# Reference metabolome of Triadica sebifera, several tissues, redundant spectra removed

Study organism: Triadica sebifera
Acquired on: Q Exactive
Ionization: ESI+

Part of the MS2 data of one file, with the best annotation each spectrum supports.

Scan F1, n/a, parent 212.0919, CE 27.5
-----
56.966   1960
57.034   390
69.034   570 = C4H5O+
73.029   470 = C3H5O2+
81.034   330
85.029   640 = C4H5O2+
91.055   720 = C7H7+
97.029   840 = C5H5O2+
98.976   660
109.028   280
112.076   290
116.986   600
119.019   1180
119.049   890 = C8H7O+ (loss of C2H7NO3)
124.076   310
134.060   2140 = C8H8NO+ (loss of C2H6O3)
134.997   740
136.076   560 = C8H10NO+ (loss of C2H4O3)
137.029   440
137.060   970 = C8H9O2+ (loss of C2H5NO2)
143.019   450
146.996   380
147.044   1200 = C9H7O2+ (loss of CH7NO2)
148.076   640 = C9H10NO+ (loss of CH2O2 + H2O)
152.071   3359 = C8H10NO2+ (loss of C2H4O2)
161.013   320
161.030   1100
166.086   3491 = C9H12NO2+ (loss of CH2O2)
176.070   650 = C10H10NO2+ (loss of 2 H2O)
179.070   300
184.097   570 = C9H14NO3+ (loss of CO)
189.007   310
194.045   1500
194.081   9999 = C10H12NO3+ (loss of H2O)
195.029   310
212.092   3999 = C10H14NO4+ precursor
-----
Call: C10H14NO4+; most likely C10H13NO4 as [M+H]+. No structure assigned.

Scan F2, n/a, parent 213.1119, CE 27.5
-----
53.039   140
55.019   130
65.039   100
67.055   110
69.034   100
78.047   350
79.055   1090 = C6H7+
81.070   210
91.055   580 = C7H7+
93.070   150
95.049   430 = C6H7O+
103.055   960 = C8H7+
105.070   750 = C8H9+
106.042   240
107.049   6450 = C7H7O+
115.054   410 = C9H7+ (loss of C2H10O4)
117.070   140
120.057   270
121.065   170
123.044   790 = C7H7O2+ (loss of C4H10O2)
124.052   410
125.060   170
131.050   210
133.065   140
135.080   1429 = C9H11O+ (loss of C2H6O3)
137.060   130
147.044   130
151.039   110
152.047   300
154.062   290
157.101   110
163.075   2719 = C10H11O2+ (loss of CH6O2)
167.070   9999 = C9H11O3+ (loss of C2H6O)
168.073   170
180.078   470
195.102   1269 = C11H15O3+ (loss of H2O)
-----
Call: Ion formula C11H17O4+; adduct and structure open. Class: Phenols.

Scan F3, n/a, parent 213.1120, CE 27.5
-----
55.019   160
56.966   180
78.047   300
79.055   1180 = C6H7+
81.071   140
91.055   470 = C7H7+
93.071   140
95.050   390
98.976   220
103.055   1040 = C8H7+
105.070   640 = C8H9+
106.042   230
107.050   6401 = C7H7O+
107.086   130
109.065   130
115.054   400 = C9H7+ (loss of C2H10O4)
116.986   220
117.070   150
120.058   240
123.044   720 = C7H7O2+ (loss of C4H10O2)
124.052   480
125.060   260
131.049   250
134.997   130
135.081   1470 = C9H11O+ (loss of C2H6O3)
137.060   140
139.039   130
151.039   300
152.047   300
154.062   290
163.075   2400 = C10H11O2+ (loss of CH6O2)
167.070   9999 = C9H11O3+ (loss of C2H6O)
168.074   190
180.078   350
181.076   180
195.102   1240 = C11H15O3+ (loss of H2O)
-----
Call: Ion formula C11H17O4+; adduct and structure open. Class: Phenols.
